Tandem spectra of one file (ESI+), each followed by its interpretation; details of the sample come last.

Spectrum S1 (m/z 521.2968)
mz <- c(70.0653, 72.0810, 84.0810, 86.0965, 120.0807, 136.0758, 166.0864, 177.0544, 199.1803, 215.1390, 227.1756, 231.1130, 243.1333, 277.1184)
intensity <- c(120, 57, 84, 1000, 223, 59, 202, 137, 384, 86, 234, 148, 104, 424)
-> Likely formula C26H40N4O7 ([M+H]+, ion C26H41N4O7+). tR 3.4 min.
Annotated peaks: 70.0653: C4H8N+ | 72.0810: C4H10N+ | 84.0810: C5H10N+ | 86.0965: C5H12N+ | 120.0807: C8H10N+ | 136.0758: C8H10NO+ | 166.0864: C9H12NO2+ | 177.0544: C10H9O3+ | 199.1803: C11H23N2O+ | 215.1390: C10H19N2O3+ | 227.1756: C12H23N2O2+ | 231.1130: C13H15N2O2+ | 243.1333: C11H19N2O4+ | 277.1184: C14H17N2O4+
Chance of each structure for C26H40N4O7 [M+H]+: CCC(C)C(N)C(=O)NC(C(=O)NC(CCC(=O)O)C(=O)NC(Cc1ccccc1)C(=O)O)C(C)CC (in silico) (0.11) | CCC(C)C(N)C(=O)NC(CC(C)C)C(=O)NC(CCC(=O)O)C(=O)NC(Cc1ccccc1)C(=O)O (in silico) (0.04) | CCC(C)C(NC(=O)C(N)CC(C)C)C(=O)NC(CCC(=O)O)C(=O)NC(Cc1ccccc1)C(=O)O (in silico) (0.04) | other (0.81)

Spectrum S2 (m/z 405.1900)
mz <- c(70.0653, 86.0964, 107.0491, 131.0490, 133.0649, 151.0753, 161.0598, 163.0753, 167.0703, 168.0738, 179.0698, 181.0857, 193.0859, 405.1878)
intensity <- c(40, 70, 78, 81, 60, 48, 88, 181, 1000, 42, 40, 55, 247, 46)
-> Ion formula C22H29O7+; adduct and structure open. tR 3.3 min.
Annotated peaks: 107.0491: C7H7O+ | 131.0490: C9H7O+ | 133.0649: C9H9O+ | 151.0753: C9H11O2+ | 161.0598: C10H9O2+ | 163.0753: C10H11O2+ | 167.0703: C9H11O3+ | 181.0857: C10H13O3+ | 193.0859: C11H13O3+ | 405.1878: C22H29O7+ precursor

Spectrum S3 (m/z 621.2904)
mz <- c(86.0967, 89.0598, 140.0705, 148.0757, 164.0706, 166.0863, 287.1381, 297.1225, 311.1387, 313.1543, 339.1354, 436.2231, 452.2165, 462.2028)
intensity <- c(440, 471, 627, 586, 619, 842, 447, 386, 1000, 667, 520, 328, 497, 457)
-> Likely formula C33H40N4O8 ([M+H]+, ion C33H41N4O8+). Class: Tetrapyrroles and derivatives. tR 3.7 min.
Annotated peaks: 86.0967: C5H12N+ | 140.0705: C7H10NO2+ | 148.0757: C9H10NO+ | 164.0706: C9H10NO2+ | 166.0863: C9H12NO2+ | 287.1381: C16H19N2O3+ | 297.1225: C17H17N2O3+ | 311.1387: C18H19N2O3+ | 313.1543: C18H21N2O3+ | 339.1354: C22H17N3O+• | 436.2231: C25H30N3O4+ | 452.2165: C25H30N3O5+ | 462.2028: C26H28N3O5+

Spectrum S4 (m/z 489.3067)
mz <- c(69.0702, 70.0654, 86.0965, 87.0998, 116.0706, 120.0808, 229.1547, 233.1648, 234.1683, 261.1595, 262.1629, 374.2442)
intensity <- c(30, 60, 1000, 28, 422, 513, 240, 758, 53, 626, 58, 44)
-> Likely formula C26H40N4O5 ([M+H]+, ion C26H41N4O5+). tR 3.5 min.
Annotated peaks: 70.0654: C4H8N+ | 86.0965: C5H12N+ | 116.0706: C5H10NO2+ | 120.0808: C8H10N+ | 229.1547: C11H21N2O3+ | 233.1648: C14H21N2O+ | 261.1595: C15H21N2O2+ | 374.2442: C21H32N3O3+
Chance of each structure for C26H40N4O5 [M+H]+: CCC(C)C(N)C(=O)NC(Cc1ccccc1)C(=O)NC(C(=O)N1CCCC1C(=O)O)C(C)CC (in silico) (0.09) | CCC(C)C(N)C(=O)NC(Cc1ccccc1)C(=O)NC(CC(C)C)C(=O)N1CCCC1C(=O)O (in silico) (0.03) | CCC(C)C(NC(=O)C(Cc1ccccc1)NC(=O)C(N)CC(C)C)C(=O)N1CCCC1C(=O)O (in silico) (0.03) | other (0.85)

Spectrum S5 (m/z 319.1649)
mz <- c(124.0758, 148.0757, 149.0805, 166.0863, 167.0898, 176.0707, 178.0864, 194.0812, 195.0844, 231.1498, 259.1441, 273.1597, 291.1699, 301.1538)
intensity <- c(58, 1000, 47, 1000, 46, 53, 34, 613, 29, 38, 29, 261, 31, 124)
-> Likely formula C17H22N2O4 ([M+H]+, ion C17H23N2O4+). tR 3.6 min.
Annotated peaks: 124.0758: C7H10NO+ | 148.0757: C9H10NO+ | 166.0863: C9H12NO2+ | 176.0707: C10H10NO2+ | 194.0812: C10H12NO3+ | 273.1597: C16H21N2O2+ (loss of CH2O2) | 301.1538: C17H21N2O3+ (loss of H2O)

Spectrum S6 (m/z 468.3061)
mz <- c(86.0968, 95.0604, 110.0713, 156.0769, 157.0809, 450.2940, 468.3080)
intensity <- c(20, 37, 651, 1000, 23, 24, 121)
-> Ion formula C24H42N3O6+; adduct and structure open. Class: Carboxylic acids and derivatives. tR 3.4 min.
Annotated peaks: 110.0713: C5H8N3+ | 156.0769: C6H10N3O2+ | 468.3080: C24H42N3O6+ precursor

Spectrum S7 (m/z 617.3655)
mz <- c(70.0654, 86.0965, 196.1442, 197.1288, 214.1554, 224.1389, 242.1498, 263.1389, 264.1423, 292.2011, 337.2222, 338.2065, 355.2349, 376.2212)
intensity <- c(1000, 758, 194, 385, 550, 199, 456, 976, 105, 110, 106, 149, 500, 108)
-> Likely formula C31H48N6O7 ([M+H]+, ion C31H49N6O7+). Class: Polypeptides. tR 3.8 min.
Annotated peaks: 70.0654: C4H8N+ | 86.0965: C5H12N+ | 196.1442: C10H18N3O+ | 197.1288: C10H17N2O2+ | 214.1554: C10H20N3O2+ | 224.1389: C11H18N3O2+ | 242.1498: C11H20N3O3+ | 263.1389: C14H19N2O3+ | 292.2011: C16H26N3O2+ | 338.2065: C17H28N3O4+ | 355.2349: C17H31N4O4+

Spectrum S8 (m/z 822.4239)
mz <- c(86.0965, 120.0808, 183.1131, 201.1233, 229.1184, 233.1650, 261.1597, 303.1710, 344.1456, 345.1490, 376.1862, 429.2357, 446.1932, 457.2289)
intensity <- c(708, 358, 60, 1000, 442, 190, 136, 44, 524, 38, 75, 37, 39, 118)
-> Likely formula C38H59N7O13 ([M+H]+, ion C38H60N7O13+). Class: Polypeptides. tR 3.8 min.
Annotated peaks: 86.0965: C5H12N+ | 120.0808: C8H10N+ | 183.1131: C9H15N2O2+ | 201.1233: C9H17N2O3+ | 229.1184: C10H17N2O4+ | 233.1650: C14H21N2O+ | 261.1597: C15H21N2O2+ | 303.1710: C17H23N2O3+ | 376.1862: C19H26N3O5+

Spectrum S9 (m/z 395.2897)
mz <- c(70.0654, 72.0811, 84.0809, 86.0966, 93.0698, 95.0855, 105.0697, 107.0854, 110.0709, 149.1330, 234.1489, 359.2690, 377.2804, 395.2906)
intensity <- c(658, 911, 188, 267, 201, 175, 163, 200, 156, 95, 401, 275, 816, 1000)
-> Likely formula C22H38N2O4 ([M+H]+, ion C22H39N2O4+). tR 3.3 min.
Annotated peaks: 70.0654: C4H8N+ | 72.0811: C4H10N+ | 84.0809: C5H10N+ | 86.0966: C5H12N+ | 93.0698: C7H9+ | 95.0855: C7H11+ | 105.0697: C8H9+ | 107.0854: C8H11+ | 149.1330: C11H17+ | 234.1489: C14H20NO2+ | 359.2690: C22H35N2O2+ (loss of 2 H2O) | 377.2804: C22H37N2O3+ (loss of H2O) | 395.2906: C22H39N2O4+ precursor

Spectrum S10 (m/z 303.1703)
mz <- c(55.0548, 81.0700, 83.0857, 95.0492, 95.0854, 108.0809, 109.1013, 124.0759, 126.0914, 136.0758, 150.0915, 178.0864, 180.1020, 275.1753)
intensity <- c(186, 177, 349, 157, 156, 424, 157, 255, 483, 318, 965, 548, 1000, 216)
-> Ion formula C17H23N2O3+; adduct and structure open. tR 3.7 min.
Annotated peaks: 55.0548: C4H7+ | 81.0700: C6H9+ | 83.0857: C6H11+ | 95.0492: C6H7O+ | 95.0854: C7H11+ | 108.0809: C7H10N+ | 109.1013: C8H13+ | 124.0759: C7H10NO+ | 126.0914: C7H12NO+ | 136.0758: C8H10NO+ | 150.0915: C9H12NO+ | 178.0864: C10H12NO2+ | 180.1020: C10H14NO2+ | 275.1753: C16H23N2O2+ (loss of CO)

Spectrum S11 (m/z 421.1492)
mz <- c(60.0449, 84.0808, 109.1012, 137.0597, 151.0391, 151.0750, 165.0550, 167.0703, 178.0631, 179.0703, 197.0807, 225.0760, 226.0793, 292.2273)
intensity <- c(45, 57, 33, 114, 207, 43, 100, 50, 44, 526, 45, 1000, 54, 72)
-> Ion formula C21H25O9+; adduct and structure open. tR 3.6 min.
Annotated peaks: 137.0597: C8H9O2+ | 151.0391: C8H7O3+ | 151.0750: C9H11O2+ | 165.0550: C9H9O3+ | 167.0703: C9H11O3+ | 179.0703: C10H11O3+ | 197.0807: C10H13O4+ | 225.0760: C11H13O5+

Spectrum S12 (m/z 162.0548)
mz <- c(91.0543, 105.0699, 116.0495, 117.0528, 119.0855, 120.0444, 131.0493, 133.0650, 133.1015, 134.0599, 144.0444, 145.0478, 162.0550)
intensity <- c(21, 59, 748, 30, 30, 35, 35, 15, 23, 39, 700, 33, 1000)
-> Ion formula C9H8NO2+; adduct and structure open. Possibly formed in the source. tR 3.5 min.
Annotated peaks: 116.0495: C8H6N+ (loss of CH2O2) | 120.0444: C7H6NO+ (loss of C2H2O) | 134.0599: C8H8NO+ (loss of CO) | 144.0444: C9H6NO+ (loss of H2O) | 162.0550: C9H8NO2+ precursor

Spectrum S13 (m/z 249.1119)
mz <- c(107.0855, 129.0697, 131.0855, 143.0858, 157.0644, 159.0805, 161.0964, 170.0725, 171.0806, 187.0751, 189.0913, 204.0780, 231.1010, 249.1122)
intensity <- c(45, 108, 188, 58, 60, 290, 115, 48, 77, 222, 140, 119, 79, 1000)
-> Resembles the [M+H-H2O]+ spectrum of 1-[3-hydroxy-2-(2-hydroxypropan-2-yl)-2,3-dihydro-1-benzofuran-5-yl]ethanone (CC(=O)c1ccc2c(c1)C(O)C(C(C)(C)O)O2, m/z 219.1016); the precursor differs by +CH2O. (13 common, 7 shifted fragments) That gives C14H17O4+. The formula is firmer than the structure. tR 3.5 min.
Annotated peaks: 129.0697: C10H9+ | 131.0855: C10H11+ | 157.0644: C11H9O+ (loss of C3H8O3) | 159.0805: C11H11O+ (loss of C3H6O3) | 161.0964: C11H13O+ (loss of C3H4O3) | 171.0806: C12H11O+ (loss of C2H6O3) | 187.0751: C12H11O2+ (loss of C2H6O2) | 189.0913: C12H13O2+ (loss of C2H4O2) | 204.0780: C12H12O3+• | 231.1010: C14H15O3+ (loss of H2O) | 249.1122: C14H17O4+ precursor

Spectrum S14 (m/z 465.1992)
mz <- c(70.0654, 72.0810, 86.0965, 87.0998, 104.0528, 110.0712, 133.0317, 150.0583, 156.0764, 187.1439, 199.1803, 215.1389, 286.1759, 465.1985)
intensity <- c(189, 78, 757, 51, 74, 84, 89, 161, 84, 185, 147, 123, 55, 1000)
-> Ion formula C24H30N2NaO6+; adduct and structure open. This ion alone may not settle the call. tR 3.2 min.
Annotated peaks: 70.0654: C4H8N+ | 72.0810: C4H10N+ | 86.0965: C5H12N+ | 187.1439: C9H19N2O2+ | 199.1803: C11H23N2O+ | 215.1389: C10H19N2O3+ | 465.1985: C24H30N2NaO6+ precursor

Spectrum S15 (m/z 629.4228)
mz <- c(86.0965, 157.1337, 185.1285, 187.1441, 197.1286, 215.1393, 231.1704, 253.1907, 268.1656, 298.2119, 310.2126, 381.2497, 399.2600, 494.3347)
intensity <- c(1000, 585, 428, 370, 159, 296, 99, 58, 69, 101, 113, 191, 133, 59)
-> Likely formula C30H56N6O8 ([M+H]+, ion C30H57N6O8+). tR 3.6 min.
Annotated peaks: 86.0965: C5H12N+ | 157.1337: C8H17N2O+ | 185.1285: C9H17N2O2+ | 187.1441: C9H19N2O2+ | 197.1286: C10H17N2O2+ | 215.1393: C10H19N2O3+ | 231.1704: C11H23N2O3+ | 253.1907: C14H25N2O2+ | 268.1656: C13H22N3O3+ | 298.2119: C15H28N3O3+ | 310.2126: C16H28N3O3+ | 399.2600: C19H35N4O5+ | 494.3347: C25H44N5O5+

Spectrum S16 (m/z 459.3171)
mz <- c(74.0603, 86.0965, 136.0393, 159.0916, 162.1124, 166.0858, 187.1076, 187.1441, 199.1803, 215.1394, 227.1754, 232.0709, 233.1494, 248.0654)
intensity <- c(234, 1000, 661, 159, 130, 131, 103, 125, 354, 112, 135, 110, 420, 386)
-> Likely formula C22H42N4O6 ([M+H]+, ion C22H43N4O6+). tR 3.3 min.
Annotated peaks: 74.0603: C3H8NO+ | 86.0965: C5H12N+ | 136.0393: C7H6NO2+ | 159.0916: C10H11N2+ | 162.1124: C7H16NO3+ | 166.0858: C9H12NO2+ | 187.1076: C8H15N2O3+ | 187.1441: C9H19N2O2+ | 199.1803: C11H23N2O+ | 215.1394: C10H19N2O3+ | 227.1754: C12H23N2O2+ | 232.0709: C11H10N3O3+ | 233.1494: C10H21N2O4+

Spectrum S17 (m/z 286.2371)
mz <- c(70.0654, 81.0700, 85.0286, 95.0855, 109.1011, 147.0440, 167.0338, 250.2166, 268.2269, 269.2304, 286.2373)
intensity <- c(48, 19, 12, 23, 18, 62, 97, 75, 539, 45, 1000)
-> Likely formula C16H31NO3 ([M+H]+, ion C16H32NO3+). tR 3.4 min.
Annotated peaks: 70.0654: C4H8N+ | 95.0855: C7H11+ | 250.2166: C16H28NO+ (loss of 2 H2O) | 268.2269: C16H30NO2+ (loss of H2O) | 286.2373: C16H32NO3+ precursor
Chance of each structure for C16H31NO3 [M+H]+: CC1NC(CCCCCCCCCC(=O)O)CCC1O (in silico) (0.13) | other (0.87)

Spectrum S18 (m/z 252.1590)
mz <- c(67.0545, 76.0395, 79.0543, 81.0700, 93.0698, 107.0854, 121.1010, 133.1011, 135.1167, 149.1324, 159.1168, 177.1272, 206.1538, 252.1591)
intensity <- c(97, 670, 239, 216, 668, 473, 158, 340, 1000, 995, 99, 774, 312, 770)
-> Ion formula C14H22NO3+; adduct and structure open. Class: Carboxylic acids and derivatives. tR 3.3 min.
Annotated peaks: 67.0545: C5H7+ | 76.0395: C2H6NO2+ | 79.0543: C6H7+ | 81.0700: C6H9+ | 93.0698: C7H9+ | 107.0854: C8H11+ | 121.1010: C9H13+ | 133.1011: C10H13+ | 135.1167: C10H15+ | 149.1324: C11H17+ | 159.1168: C12H15+ (loss of C2H7NO3) | 177.1272: C12H17O+ (loss of C2H5NO2) | 206.1538: C13H20NO+ (loss of CH2O2) | 252.1591: C14H22NO3+ precursor

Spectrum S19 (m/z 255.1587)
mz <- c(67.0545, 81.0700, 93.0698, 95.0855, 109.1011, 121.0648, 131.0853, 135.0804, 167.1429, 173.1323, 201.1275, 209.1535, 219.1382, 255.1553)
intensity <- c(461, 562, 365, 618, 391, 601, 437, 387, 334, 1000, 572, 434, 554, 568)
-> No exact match. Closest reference: FA 18:2;O3 ([M+H-H2O]+ 311.2217), shifted by -56.0626 (-C4H8). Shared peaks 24, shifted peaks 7. That gives C14H23O4+. The formula is firmer than the structure. tR 3.2 min.
Annotated peaks: 67.0545: C5H7+ | 81.0700: C6H9+ | 93.0698: C7H9+ | 95.0855: C7H11+ | 109.1011: C8H13+ | 121.0648: C8H9O+ | 131.0853: C10H11+ | 135.0804: C9H11O+ | 173.1323: C13H17+ (loss of CH6O4) | 201.1275: C14H17O+ (loss of 3 H2O) | 219.1382: C14H19O2+ (loss of 2 H2O)

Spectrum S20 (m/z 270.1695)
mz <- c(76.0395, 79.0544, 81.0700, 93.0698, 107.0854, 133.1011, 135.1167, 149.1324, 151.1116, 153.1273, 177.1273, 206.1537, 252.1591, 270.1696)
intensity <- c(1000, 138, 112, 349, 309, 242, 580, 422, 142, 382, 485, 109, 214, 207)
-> Likely formula C14H23NO4 ([M+H]+, ion C14H24NO4+). Class: Carboxylic acids and derivatives. tR 3.3 min.
Annotated peaks: 76.0395: C2H6NO2+ | 79.0544: C6H7+ | 81.0700: C6H9+ | 93.0698: C7H9+ | 107.0854: C8H11+ | 133.1011: C10H13+ | 135.1167: C10H15+ | 149.1324: C11H17+ | 151.1116: C10H15O+ | 153.1273: C10H17O+ | 177.1273: C12H17O+ (loss of C2H7NO3) | 206.1537: C13H20NO+ (loss of CH2O2 + H2O) | 252.1591: C14H22NO3+ (loss of H2O) | 270.1696: C14H24NO4+ precursor
Chance of each structure for C14H23NO4 [M+H]+: CCCCCC1C(=O)CCC1CC(=O)NCC(=O)O (in silico) (0.12) | other (0.88)

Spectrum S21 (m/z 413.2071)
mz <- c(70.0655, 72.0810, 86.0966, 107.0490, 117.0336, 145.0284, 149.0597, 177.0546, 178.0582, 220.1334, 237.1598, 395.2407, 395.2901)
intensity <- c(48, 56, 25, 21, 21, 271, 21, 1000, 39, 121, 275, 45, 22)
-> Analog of Diferuloyl putrescine (COc1cc(C=CC(=O)NCCCCNC(=O)C=Cc2ccc(O)c(OC)c2)ccc1O); mass difference -27.9949, -CO. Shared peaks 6, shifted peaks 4. Likely C23H28N2O5, observed as [M+H]+. The link is tentative. tR 3.6 min.
Annotated peaks: 117.0336: C8H5O+ | 145.0284: C9H5O2+ | 149.0597: C9H9O2+ | 177.0546: C10H9O3+ | 220.1334: C13H18NO2+ | 237.1598: C13H21N2O2+

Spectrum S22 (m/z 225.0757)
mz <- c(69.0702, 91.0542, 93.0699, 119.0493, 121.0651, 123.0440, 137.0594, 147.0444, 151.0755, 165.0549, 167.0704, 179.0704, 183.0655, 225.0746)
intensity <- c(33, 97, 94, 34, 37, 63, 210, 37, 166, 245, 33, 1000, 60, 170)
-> Ion formula C11H13O5+; adduct and structure open. tR 3.6 min.
Annotated peaks: 91.0542: C7H7+ | 93.0699: C7H9+ | 123.0440: C7H7O2+ | 137.0594: C8H9O2+ (loss of C3H4O3) | 151.0755: C9H11O2+ (loss of C2H2O3) | 165.0549: C9H9O3+ (loss of C2H4O2) | 179.0704: C10H11O3+ (loss of CH2O2) | 183.0655: C9H11O4+ (loss of C2H2O) | 225.0746: C11H13O5+ precursor

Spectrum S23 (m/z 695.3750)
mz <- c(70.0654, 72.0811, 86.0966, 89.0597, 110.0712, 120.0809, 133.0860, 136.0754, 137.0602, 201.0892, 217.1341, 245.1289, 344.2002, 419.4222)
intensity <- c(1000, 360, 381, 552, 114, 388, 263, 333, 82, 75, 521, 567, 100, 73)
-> Likely formula C36H50N6O8 ([M+H]+, ion C36H51N6O8+). Class: Polypeptides. tR 3.6 min.
Annotated peaks: 70.0654: C4H8N+ | 72.0811: C4H10N+ | 86.0966: C5H12N+ | 110.0712: C5H8N3+ | 120.0809: C8H10N+ | 136.0754: C8H10NO+ | 137.0602: C8H9O2+ | 201.0892: C9H9N6+ | 217.1341: C13H17N2O+ | 245.1289: C14H17N2O2+ | 344.2002: C24H26NO+
Chance of each structure for C36H50N6O8 [M+H]+: CC(NC(=O)C(N)Cc1ccc(O)cc1)C(=O)N1CCCC1C(=O)NC(Cc1ccccc1)C(=O)NC(C(=O)NC(C(=O)O)C(C)C)C(C)C (in silico) (0.23) | other (0.77)

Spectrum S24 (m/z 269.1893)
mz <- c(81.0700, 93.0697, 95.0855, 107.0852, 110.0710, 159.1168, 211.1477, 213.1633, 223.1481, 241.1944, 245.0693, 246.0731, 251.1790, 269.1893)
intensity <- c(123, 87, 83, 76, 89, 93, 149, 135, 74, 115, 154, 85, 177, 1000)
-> Ion formula C19H25O+; adduct and structure open. tR 3.2 min.
Annotated peaks: 81.0700: C6H9+ | 93.0697: C7H9+ | 95.0855: C7H11+ | 107.0852: C8H11+ | 159.1168: C12H15+ | 211.1477: C16H19+ (loss of C3H6O) | 213.1633: C16H21+ (loss of C3H4O) | 223.1481: C17H19+ (loss of C2H6O) | 241.1944: C18H25+ (loss of CO) | 251.1790: C19H23+ (loss of H2O) | 269.1893: C19H25O+ precursor

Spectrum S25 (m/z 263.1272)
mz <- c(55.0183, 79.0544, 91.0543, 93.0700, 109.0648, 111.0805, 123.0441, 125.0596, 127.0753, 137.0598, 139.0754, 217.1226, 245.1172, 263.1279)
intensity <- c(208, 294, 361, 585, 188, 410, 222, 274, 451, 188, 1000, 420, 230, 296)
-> Precursor ion composition C15H19O4+; no structure assigned. tR 3.4 min.
Annotated peaks: 55.0183: C3H3O+ | 79.0544: C6H7+ | 91.0543: C7H7+ | 93.0700: C7H9+ | 109.0648: C7H9O+ | 111.0805: C7H11O+ | 123.0441: C7H7O2+ | 125.0596: C7H9O2+ | 127.0753: C7H11O2+ | 137.0598: C8H9O2+ | 139.0754: C8H11O2+ | 217.1226: C14H17O2+ (loss of CH2O2) | 245.1172: C15H17O3+ (loss of H2O) | 263.1279: C15H19O4+ precursor

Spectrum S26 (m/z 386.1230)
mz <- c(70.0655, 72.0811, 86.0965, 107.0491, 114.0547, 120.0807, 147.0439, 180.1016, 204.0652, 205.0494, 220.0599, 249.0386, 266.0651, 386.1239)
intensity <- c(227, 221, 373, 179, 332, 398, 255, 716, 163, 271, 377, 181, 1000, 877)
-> Ion formula C20H20NO7+; adduct and structure open. Class: Flavonoids. tR 3.2 min.
Annotated peaks: 70.0655: C4H8N+ | 72.0811: C4H10N+ | 86.0965: C5H12N+ | 107.0491: C7H7O+ | 114.0547: C5H8NO2+ | 120.0807: C8H10N+ | 147.0439: C9H7O2+ | 180.1016: C10H14NO2+ | 204.0652: C11H10NO3+ | 205.0494: C11H9O4+ | 220.0599: C11H10NO4+ | 249.0386: C12H9O6+ | 266.0651: C12H12NO6+ | 386.1239: C20H20NO7+ precursor

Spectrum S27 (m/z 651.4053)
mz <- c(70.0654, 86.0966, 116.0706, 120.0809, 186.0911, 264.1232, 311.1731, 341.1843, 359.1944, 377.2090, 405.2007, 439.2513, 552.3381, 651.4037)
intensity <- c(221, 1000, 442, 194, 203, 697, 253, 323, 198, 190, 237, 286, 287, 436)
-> Likely formula C30H56N6O8 ([M+Na]+, ion C30H56N6NaO8+). This ion alone may not settle the call. tR 3.6 min.
Annotated peaks: 70.0654: C4H8N+ | 86.0966: C5H12N+ | 116.0706: C5H10NO2+ | 120.0809: C8H10N+ | 186.0911: C12H12NO+ | 311.1731: C17H24N2NaO2+ | 341.1843: C18H26N2NaO3+ | 359.1944: C18H28N2NaO4+ | 405.2007: C19H30N2NaO6+ | 651.4037: C30H56N6NaO8+ precursor

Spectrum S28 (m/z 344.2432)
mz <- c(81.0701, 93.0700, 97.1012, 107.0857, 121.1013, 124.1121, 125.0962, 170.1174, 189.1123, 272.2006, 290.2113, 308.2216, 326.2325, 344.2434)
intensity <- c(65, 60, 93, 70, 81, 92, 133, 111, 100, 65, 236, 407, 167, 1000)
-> Ion formula C18H34NO5+; adduct and structure open. tR 3.5 min.
Annotated peaks: 81.0701: C6H9+ | 93.0700: C7H9+ | 97.1012: C7H13+ | 107.0857: C8H11+ | 121.1013: C9H13+ | 124.1121: C8H14N+ | 125.0962: C8H13O+ | 170.1174: C9H16NO2+ | 189.1123: C9H17O4+ | 272.2006: C18H26NO+ (loss of H8O4) | 290.2113: C18H28NO2+ (loss of 3 H2O) | 308.2216: C18H30NO3+ (loss of 2 H2O) | 326.2325: C18H32NO4+ (loss of H2O) | 344.2434: C18H34NO5+ precursor

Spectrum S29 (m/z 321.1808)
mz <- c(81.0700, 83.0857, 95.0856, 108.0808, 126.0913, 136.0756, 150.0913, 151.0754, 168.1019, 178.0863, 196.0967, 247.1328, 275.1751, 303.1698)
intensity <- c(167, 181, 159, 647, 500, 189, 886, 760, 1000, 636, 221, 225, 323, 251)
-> Likely formula C17H24N2O4 ([M+H]+, ion C17H25N2O4+). tR 3.7 min.
Annotated peaks: 81.0700: C6H9+ | 83.0857: C6H11+ | 95.0856: C7H11+ | 108.0808: C7H10N+ | 126.0913: C7H12NO+ | 136.0756: C8H10NO+ | 150.0913: C9H12NO+ | 151.0754: C9H11O2+ | 168.1019: C9H14NO2+ | 178.0863: C10H12NO2+ | 196.0967: C10H14NO3+ | 247.1328: C15H19O3+ (loss of C2H6N2O) | 275.1751: C16H23N2O2+ (loss of CH2O2) | 303.1698: C17H23N2O3+ (loss of H2O)

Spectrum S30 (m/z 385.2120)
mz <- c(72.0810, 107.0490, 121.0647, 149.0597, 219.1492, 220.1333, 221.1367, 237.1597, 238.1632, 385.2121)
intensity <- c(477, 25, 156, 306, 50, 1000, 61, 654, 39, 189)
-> Ion formula C22H29N2O4+; adduct and structure open. tR 3.5 min.
Annotated peaks: 72.0810: C4H10N+ | 121.0647: C8H9O+ | 149.0597: C9H9O2+ | 219.1492: C13H19N2O+ | 220.1333: C13H18NO2+ | 237.1597: C13H21N2O2+ | 385.2121: C22H29N2O4+ precursor

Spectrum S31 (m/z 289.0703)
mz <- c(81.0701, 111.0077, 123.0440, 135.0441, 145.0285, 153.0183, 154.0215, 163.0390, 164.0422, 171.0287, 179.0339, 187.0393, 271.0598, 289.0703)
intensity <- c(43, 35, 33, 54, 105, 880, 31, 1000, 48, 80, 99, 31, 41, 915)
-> [M+H]+, C15H12O6, O=C1CC(c2ccc(O)c(O)c2)Oc2cc(O)cc(O)c21, Eriodictyol [level 2] Could also be 3-(3,4-Dihydroxyphenyl)-1-(2,4,6-trihydroxyphenyl)prop-2-en-1-one (O=C(C=Cc1ccc(O)c(O)c1)c1c(O)cc(O)cc1O). Class: Phenylpropanoids and polyketides > Flavonoids. tR 3.7 min.
Annotated peaks: 111.0077: C5H3O3+ | 123.0440: C7H7O2+ | 135.0441: C8H7O2+ | 145.0285: C9H5O2+ | 153.0183: C7H5O4+ | 163.0390: C9H7O3+ | 171.0287: C7H7O5+ | 179.0339: C9H7O4+ | 187.0393: C11H7O3+ | 271.0598: C15H11O5+ (loss of H2O) | 289.0703: C15H13O6+ precursor

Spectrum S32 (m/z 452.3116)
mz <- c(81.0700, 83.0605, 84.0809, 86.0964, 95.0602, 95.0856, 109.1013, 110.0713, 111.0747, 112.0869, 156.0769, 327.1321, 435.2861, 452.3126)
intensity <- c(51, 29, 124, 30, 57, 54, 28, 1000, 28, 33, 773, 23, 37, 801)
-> Formula only (level 4): ion C24H42N3O5+; adduct uncertain. tR 3.8 min.
Annotated peaks: 81.0700: C6H9+ | 84.0809: C5H10N+ | 95.0602: C5H7N2+ | 95.0856: C7H11+ | 110.0713: C5H8N3+ | 156.0769: C6H10N3O2+ | 452.3126: C24H42N3O5+ precursor

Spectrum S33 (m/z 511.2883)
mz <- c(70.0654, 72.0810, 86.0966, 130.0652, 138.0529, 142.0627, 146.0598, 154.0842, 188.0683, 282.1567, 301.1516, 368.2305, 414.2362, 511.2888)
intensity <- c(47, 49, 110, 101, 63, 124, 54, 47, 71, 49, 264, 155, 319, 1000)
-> Likely formula C26H40N4O5 ([M+Na]+, ion C26H40N4NaO5+). Class: Polypeptides. tR 3.5 min.
Annotated peaks: 70.0654: C4H8N+ | 72.0810: C4H10N+ | 86.0966: C5H12N+ | 130.0652: C9H8N+ | 138.0529: C5H9NNaO2+ | 142.0627: C8H9NNa+ | 146.0598: C9H8NO+ | 154.0842: C6H13NNaO2+ | 188.0683: C9H11NNaO2+ | 282.1567: C15H21N3NaO+ | 368.2305: C20H31N3NaO2+ | 414.2362: C21H33N3NaO4+ (loss of C5H7NO) | 511.2888: C26H40N4NaO5+ precursor

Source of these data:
Source: Homo sapiens
Instrument: Q Exactive
Preparation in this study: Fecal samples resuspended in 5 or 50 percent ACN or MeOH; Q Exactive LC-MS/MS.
Sample: material: feces; extract: 50% acetonitrile
Title: Fecal characterization test dataset
